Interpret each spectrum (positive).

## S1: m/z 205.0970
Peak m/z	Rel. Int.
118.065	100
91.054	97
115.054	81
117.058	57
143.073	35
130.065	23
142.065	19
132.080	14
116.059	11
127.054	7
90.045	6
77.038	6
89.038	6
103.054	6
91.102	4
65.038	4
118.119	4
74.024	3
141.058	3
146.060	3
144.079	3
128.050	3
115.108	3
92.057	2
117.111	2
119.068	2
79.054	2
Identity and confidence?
[M+H]+, C11H12N2O2, NC(Cc1c[nH]c2ccccc12)C(=O)O, Tryptophan [level 2]. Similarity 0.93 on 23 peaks. Elutes at 0.7 min.
Peak formulas, by exact mass: 65.038 = C5H5+; 74.024 = C2H4NO2+; 77.038 = C6H5+ phenyl; 79.054 = C6H7+; 89.038 = C7H5+; 91.054 = C7H7+; 103.054 = C8H7+; 115.054 = C9H7+ (C2H6N2O2 lost); 117.058 = C8H7N+•; 118.065 = C8H8N+ (*c1c[nH]c2ccccc12); 127.054 = C10H7+ (CH6N2O2 lost); 128.050 = C9H6N+ (C2H7NO2 lost); 130.065 = C9H8N+ indolylmethyl (quinolinium); 132.080 = C9H10N+ (*Cc1c[nH]c2ccccc12); 142.065 = C10H8N+ (CH5NO2 lost); 143.073 = C10H9N+•; 146.060 = C9H8NO+ (C2H5NO lost)

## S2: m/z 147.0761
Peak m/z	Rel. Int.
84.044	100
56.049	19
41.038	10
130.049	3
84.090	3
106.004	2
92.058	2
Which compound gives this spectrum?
Neutral formula C5H10N2O3 ([M+H]+); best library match Glutamine, SMILES O=C(O)C(N)CCC(=N)O. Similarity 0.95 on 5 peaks. Elutes at 0.7 min.
Peak formulas, by exact mass: 41.038 = C3H5+; 56.049 = C3H6N+ (C2H5NO3 lost); 84.044 = C4H6NO+ (CH5NO2 lost); 130.049 = C5H8NO3+ (NH3 lost)

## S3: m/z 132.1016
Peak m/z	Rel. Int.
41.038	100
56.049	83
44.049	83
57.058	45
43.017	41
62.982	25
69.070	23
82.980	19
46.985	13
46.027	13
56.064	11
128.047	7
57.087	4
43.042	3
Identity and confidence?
C6H14NO2+; most likely C6H13NO2 as [M+H]+. No structure assigned. Class: Carboxylic acids and derivatives. Elutes at 0.8 min.
Possible structures for C6H13NO2 [M+H]+ (probability): Leucine, CC(C)CC(N)C(=O)O (38%); Isoleucine, CCC(C)C(N)C(=O)O (20%); other (42%)
Peak formulas, by exact mass: 41.038 = C3H5+ (C3H9NO2 lost); 43.017 = C2H3O+ (C4H11NO lost); 44.049 = C2H6N+ (C4H8O2 lost); 56.049 = C3H6N+ (C3H8O2 lost); 69.070 = C5H9+ (CH5NO2 lost)

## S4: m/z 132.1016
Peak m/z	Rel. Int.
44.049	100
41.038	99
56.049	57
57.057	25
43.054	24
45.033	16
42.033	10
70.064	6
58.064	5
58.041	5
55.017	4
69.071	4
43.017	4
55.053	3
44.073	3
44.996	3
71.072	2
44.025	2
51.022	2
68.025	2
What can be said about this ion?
C6H14NO2+; most likely C6H13NO2 as [M+H]+. No structure assigned. Class: Carboxylic acids and derivatives. Elutes at 0.6 min.
Possible structures for C6H13NO2 [M+H]+ (probability): Leucine, CC(C)CC(N)C(=O)O (40%); Isoleucine, CCC(C)C(N)C(=O)O (20%); other (40%)
Peak formulas, by exact mass: 41.038 = C3H5+ (C3H9NO2 lost); 42.033 = C2H4N+ (C4H10O2 lost); 43.017 = C2H3O+ (C4H11NO lost); 43.054 = C3H7+ (C3H7NO2 lost); 44.049 = C2H6N+ (C4H8O2 lost); 45.033 = C2H5O+ (C4H9NO lost); 55.017 = C3H3O+ (C3H11NO lost); 56.049 = C3H6N+ (C3H8O2 lost); 58.064 = C3H8N+ (C3H6O2 lost); 69.071 = C5H9+ (CH5NO2 lost); 70.064 = C4H8N+ (C2H6O2 lost)

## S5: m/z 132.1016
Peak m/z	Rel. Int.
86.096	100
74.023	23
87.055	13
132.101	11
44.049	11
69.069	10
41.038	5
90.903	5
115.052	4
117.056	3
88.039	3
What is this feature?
Tentative: Leucine (C6H13NO2, [M+H]+), CC(C)CC(N)C(=O)O, or a close isomer. The spectrum does not separate it from Norleucine (CCCCC(N)C(=O)O). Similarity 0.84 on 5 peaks. Elutes at 0.7 min.
Peak formulas, by exact mass: 41.038 = C3H5+ (C3H9NO2 lost); 44.049 = C2H6N+ (C4H8O2 lost); 69.069 = C5H9+ (CH5NO2 lost); 86.096 = C5H12N+ (CH2O2 lost); 132.101 = C6H14NO2+ precursor

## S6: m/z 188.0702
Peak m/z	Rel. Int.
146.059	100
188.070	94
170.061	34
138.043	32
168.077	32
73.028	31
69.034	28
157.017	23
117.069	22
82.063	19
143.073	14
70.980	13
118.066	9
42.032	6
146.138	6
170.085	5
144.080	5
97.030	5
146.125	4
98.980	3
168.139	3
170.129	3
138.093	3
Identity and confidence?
The ion is C11H10NO2+. Elutes at 0.8 min.
Peak formulas, by exact mass: 69.034 = C4H5O+; 73.028 = C3H5O2+; 117.069 = C9H9+ (C2HNO2 lost); 118.066 = C8H8N+ (C3H2O2 lost); 143.073 = C10H9N+•; 144.080 = C10H10N+ (CO2 lost); 146.059 = C9H8NO+ (C2H2O lost); 170.061 = C11H8NO+ (H2O lost); 188.070 = C11H10NO2+ precursor

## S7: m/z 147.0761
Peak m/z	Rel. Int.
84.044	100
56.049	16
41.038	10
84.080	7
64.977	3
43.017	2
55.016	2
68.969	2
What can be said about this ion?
[M+H]+ of C5H10N2O3: Glutamine, NC(=O)CCC(N)C(=O)O. Elutes at 0.8 min.
Possible structures for C5H10N2O3 [M+H]+ (probability): Glutamine, NC(=O)CCC(N)C(=O)O (92%); other (8%)
Peak formulas, by exact mass: 41.038 = C3H5+; 56.049 = C3H6N+ (C2H5NO3 lost); 84.044 = C4H6NO+ (CH5NO2 lost)

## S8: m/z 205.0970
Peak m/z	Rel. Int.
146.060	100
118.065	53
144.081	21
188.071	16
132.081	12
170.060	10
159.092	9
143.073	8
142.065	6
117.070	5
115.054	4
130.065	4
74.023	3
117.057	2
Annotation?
Tryptophan, C11H12N2O2, [M+H]+, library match (level 2). SMILES NC(Cc1c[nH]c2ccccc12)C(=O)O. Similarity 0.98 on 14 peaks. Elutes at 0.7 min.
Peak formulas, by exact mass: 74.023 = C2H4NO2+; 115.054 = C9H7+ (C2H6N2O2 lost); 117.070 = C9H9+ (C2H4N2O2 lost); 118.065 = C8H8N+ (*c1c[nH]c2ccccc12); 130.065 = C9H8N+ indolylmethyl (quinolinium); 132.081 = C9H10N+ (*Cc1c[nH]c2ccccc12); 142.065 = C10H8N+ (CH5NO2 lost); 144.081 = C10H10N+ (CH3NO2 lost); 146.060 = C9H8NO+ (C2H5NO lost); 159.092 = C10H11N2+ tryptophan immonium; 170.060 = C11H8NO+ (H2O + NH3 lost); 188.071 = C11H10NO2+ (NH3 lost)

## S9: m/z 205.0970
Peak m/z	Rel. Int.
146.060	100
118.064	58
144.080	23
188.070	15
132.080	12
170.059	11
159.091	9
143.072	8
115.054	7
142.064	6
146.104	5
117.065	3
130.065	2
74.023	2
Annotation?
Level 2: Tryptophan | C11H12N2O2 | [M+H]+ | NC(Cc1c[nH]c2ccccc12)C(=O)O. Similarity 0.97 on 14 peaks. Elutes at 0.6 min.
Peak formulas, by exact mass: 74.023 = C2H4NO2+; 115.054 = C9H7+ (C2H6N2O2 lost); 117.065 = C4H9N2O2+ (C7H4 lost); 118.064 = C8H8N+ (*c1c[nH]c2ccccc12); 130.065 = C9H8N+ indolylmethyl (quinolinium); 132.080 = C9H10N+ (*Cc1c[nH]c2ccccc12); 142.064 = C10H8N+ (CH5NO2 lost); 144.080 = C10H10N+ (CH3NO2 lost); 146.060 = C9H8NO+ (C2H5NO lost); 159.091 = C10H11N2+ tryptophan immonium; 170.059 = C11H8NO+ (H2O + NH3 lost); 188.070 = C11H10NO2+ (NH3 lost)

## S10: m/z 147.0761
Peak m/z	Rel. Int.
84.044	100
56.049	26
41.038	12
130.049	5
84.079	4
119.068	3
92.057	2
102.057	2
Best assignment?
[M+H]+ of C5H10N2O3: Glutamine, NC(=O)CCC(N)C(=O)O. Elutes at 0.7 min.
Possible structures for C5H10N2O3 [M+H]+ (probability): Glutamine, NC(=O)CCC(N)C(=O)O (94%); other (6%)
Peak formulas, by exact mass: 41.038 = C3H5+; 56.049 = C3H6N+ (C2H5NO3 lost); 84.044 = C4H6NO+ (CH5NO2 lost); 130.049 = C5H8NO3+ (NH3 lost)

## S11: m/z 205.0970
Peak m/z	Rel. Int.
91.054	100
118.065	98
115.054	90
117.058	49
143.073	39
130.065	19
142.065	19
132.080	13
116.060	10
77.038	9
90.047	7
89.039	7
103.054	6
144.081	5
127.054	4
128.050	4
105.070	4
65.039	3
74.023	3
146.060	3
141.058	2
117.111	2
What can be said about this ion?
Neutral formula C11H12N2O2 ([M+H]+); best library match Tryptophan, SMILES NC(Cc1c[nH]c2ccccc12)C(=O)O. Elutes at 0.7 min.
Peak formulas, by exact mass: 65.039 = C5H5+; 74.023 = C2H4NO2+; 77.038 = C6H5+ phenyl; 89.039 = C7H5+; 91.054 = C7H7+; 103.054 = C8H7+; 105.070 = C8H9+; 115.054 = C9H7+ (C2H6N2O2 lost); 118.065 = C8H8N+ (*c1c[nH]c2ccccc12); 127.054 = C10H7+ (CH6N2O2 lost); 128.050 = C9H6N+ (C2H7NO2 lost); 130.065 = C9H8N+ indolylmethyl (quinolinium); 132.080 = C9H10N+ (*Cc1c[nH]c2ccccc12); 142.065 = C10H8N+ (CH5NO2 lost); 143.073 = C10H9N+•; 144.081 = C10H10N+ (CH3NO2 lost); 146.060 = C9H8NO+ (C2H5NO lost)

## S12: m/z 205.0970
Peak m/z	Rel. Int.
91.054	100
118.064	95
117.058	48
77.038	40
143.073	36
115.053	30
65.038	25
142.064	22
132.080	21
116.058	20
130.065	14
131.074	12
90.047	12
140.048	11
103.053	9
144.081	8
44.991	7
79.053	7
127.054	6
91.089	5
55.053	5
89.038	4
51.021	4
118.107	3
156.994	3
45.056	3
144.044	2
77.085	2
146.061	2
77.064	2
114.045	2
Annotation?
C11H13N2O2+; most likely C11H12N2O2 as [M+H]+. No structure assigned. Elutes at 0.8 min.
Possible structures for C11H12N2O2 [M+H]+ (probability): Tryptophan, NC(Cc1c[nH]c2ccccc12)C(=O)O (30%); other (70%)
Peak formulas, by exact mass: 65.038 = C5H5+; 77.038 = C6H5+; 79.053 = C6H7+; 89.038 = C7H5+; 90.047 = C7H6+•; 91.054 = C7H7+; 103.053 = C8H7+; 115.053 = C9H7+ (C2H6N2O2 lost); 117.058 = C8H7N+•; 118.064 = C8H8N+ (C3H5NO2 lost); 127.054 = C10H7+ (CH6N2O2 lost); 130.065 = C9H8N+ (C2H5NO2 lost); 131.074 = C9H9N+•; 132.080 = C9H10N+ (C2H3NO2 lost); 142.064 = C10H8N+ (CH5NO2 lost); 143.073 = C10H9N+•; 144.081 = C10H10N+ (CH3NO2 lost)

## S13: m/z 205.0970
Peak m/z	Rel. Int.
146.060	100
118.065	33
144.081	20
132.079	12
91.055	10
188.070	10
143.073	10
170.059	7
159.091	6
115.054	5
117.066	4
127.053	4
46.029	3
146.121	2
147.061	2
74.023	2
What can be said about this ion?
Tryptophan, C11H12N2O2, [M+H]+, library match (level 2). SMILES NC(Cc1c[nH]c2ccccc12)C(=O)O. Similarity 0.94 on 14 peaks. Elutes at 0.8 min.
Peak formulas, by exact mass: 74.023 = C2H4NO2+; 91.055 = C7H7+; 115.054 = C9H7+ (C2H6N2O2 lost); 117.066 = C4H9N2O2+ (C7H4 lost); 118.065 = C8H8N+ (*c1c[nH]c2ccccc12); 132.079 = C9H10N+ (*Cc1c[nH]c2ccccc12); 144.081 = C10H10N+ (CH3NO2 lost); 146.060 = C9H8NO+ (C2H5NO lost); 159.091 = C10H11N2+ tryptophan immonium; 170.059 = C11H8NO+ (H2O + NH3 lost); 188.070 = C11H10NO2+ (NH3 lost)

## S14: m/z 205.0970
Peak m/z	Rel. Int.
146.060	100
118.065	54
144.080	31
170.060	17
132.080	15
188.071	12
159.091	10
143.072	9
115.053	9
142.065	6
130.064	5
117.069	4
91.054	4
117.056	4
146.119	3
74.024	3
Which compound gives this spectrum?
Putatively Tryptophan (C11H12N2O2, [M+H]+): NC(Cc1c[nH]c2ccccc12)C(=O)O. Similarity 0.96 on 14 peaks. Elutes at 0.6 min.
Peak formulas, by exact mass: 74.024 = C2H4NO2+; 91.054 = C7H7+; 115.053 = C9H7+ (C2H6N2O2 lost); 117.069 = C9H9+ (C2H4N2O2 lost); 118.065 = C8H8N+ (*c1c[nH]c2ccccc12); 130.064 = C9H8N+ indolylmethyl (quinolinium); 132.080 = C9H10N+ (*Cc1c[nH]c2ccccc12); 142.065 = C10H8N+ (CH5NO2 lost); 144.080 = C10H10N+ (CH3NO2 lost); 146.060 = C9H8NO+ (C2H5NO lost); 159.091 = C10H11N2+ tryptophan immonium; 170.060 = C11H8NO+ (H2O + NH3 lost); 188.071 = C11H10NO2+ (NH3 lost)

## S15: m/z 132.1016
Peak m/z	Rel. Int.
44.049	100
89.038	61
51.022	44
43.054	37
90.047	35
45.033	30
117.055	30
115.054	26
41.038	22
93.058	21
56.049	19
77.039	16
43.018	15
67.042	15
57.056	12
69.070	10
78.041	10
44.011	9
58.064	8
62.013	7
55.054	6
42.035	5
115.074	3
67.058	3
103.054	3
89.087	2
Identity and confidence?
C6H14NO2+; most likely C6H13NO2 as [M+H]+. No structure assigned. Class: Carboxylic acids and derivatives. Elutes at 0.7 min.
Possible structures for C6H13NO2 [M+H]+ (probability): Leucine, CC(C)CC(N)C(=O)O (41%); N-Methylvaline, CNC(C(=O)O)C(C)C (3%); other (56%)
Peak formulas, by exact mass: 41.038 = C3H5+ (C3H9NO2 lost); 43.018 = C2H3O+ (C4H11NO lost); 43.054 = C3H7+ (C3H7NO2 lost); 44.049 = C2H6N+ (C4H8O2 lost); 45.033 = C2H5O+ (C4H9NO lost); 51.022 = C4H3+ (C2H11NO2 lost); 55.054 = C4H7+ (C2H7NO2 lost); 56.049 = C3H6N+ (C3H8O2 lost); 58.064 = C3H8N+ (C3H6O2 lost); 69.070 = C5H9+ (CH5NO2 lost)

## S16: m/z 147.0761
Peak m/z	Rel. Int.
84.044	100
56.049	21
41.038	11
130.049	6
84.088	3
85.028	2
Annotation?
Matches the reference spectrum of Glutamine. Formula C5H10N2O3, ion [M+H]+, structure O=C(O)C(N)CCC(=N)O. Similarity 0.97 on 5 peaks. Elutes at 0.6 min.
Peak formulas, by exact mass: 41.038 = C3H5+; 56.049 = C3H6N+ (C2H5NO3 lost); 84.044 = C4H6NO+ (CH5NO2 lost); 85.028 = C4H5O2+ (CH6N2O lost); 130.049 = C5H8NO3+ (NH3 lost)

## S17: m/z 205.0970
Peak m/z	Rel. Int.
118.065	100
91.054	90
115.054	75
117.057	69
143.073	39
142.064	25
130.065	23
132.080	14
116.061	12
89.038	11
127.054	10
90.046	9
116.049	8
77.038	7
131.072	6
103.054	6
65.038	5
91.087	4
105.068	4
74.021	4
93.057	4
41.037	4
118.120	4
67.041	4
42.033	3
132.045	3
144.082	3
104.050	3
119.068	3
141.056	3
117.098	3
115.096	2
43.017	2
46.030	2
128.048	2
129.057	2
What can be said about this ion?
Putatively Tryptophan (C11H12N2O2, [M+H]+): NC(Cc1c[nH]c2ccccc12)C(=O)O. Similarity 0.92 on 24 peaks. Elutes at 0.8 min.
Peak formulas, by exact mass: 65.038 = C5H5+; 77.038 = C6H5+ phenyl; 89.038 = C7H5+; 91.054 = C7H7+; 103.054 = C8H7+; 104.050 = C7H6N+; 115.054 = C9H7+ (C2H6N2O2 lost); 117.057 = C8H7N+•; 118.065 = C8H8N+ (*c1c[nH]c2ccccc12); 127.054 = C10H7+ (CH6N2O2 lost); 130.065 = C9H8N+ indolylmethyl (quinolinium); 132.080 = C9H10N+ (*Cc1c[nH]c2ccccc12); 142.064 = C10H8N+ (CH5NO2 lost); 143.073 = C10H9N+•

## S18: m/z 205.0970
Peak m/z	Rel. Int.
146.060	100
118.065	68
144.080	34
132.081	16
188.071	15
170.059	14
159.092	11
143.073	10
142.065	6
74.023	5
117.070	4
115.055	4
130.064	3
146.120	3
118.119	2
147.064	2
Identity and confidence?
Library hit: Tryptophan; C11H12N2O2; [M+H]+; NC(Cc1c[nH]c2ccccc12)C(=O)O. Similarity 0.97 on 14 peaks. Elutes at 0.8 min.
Peak formulas, by exact mass: 74.023 = C2H4NO2+; 115.055 = C9H7+ (C2H6N2O2 lost); 117.070 = C9H9+ (C2H4N2O2 lost); 118.065 = C8H8N+ (*c1c[nH]c2ccccc12); 130.064 = C9H8N+ indolylmethyl (quinolinium); 132.081 = C9H10N+ (*Cc1c[nH]c2ccccc12); 142.065 = C10H8N+ (CH5NO2 lost); 144.080 = C10H10N+ (CH3NO2 lost); 146.060 = C9H8NO+ (C2H5NO lost); 159.092 = C10H11N2+ tryptophan immonium; 170.059 = C11H8NO+ (H2O + NH3 lost); 188.071 = C11H10NO2+ (NH3 lost)

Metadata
Species: Thapsia garganica
Preparation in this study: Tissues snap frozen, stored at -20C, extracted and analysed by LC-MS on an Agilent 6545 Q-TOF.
Dataset: Thapsia Chemical Defense
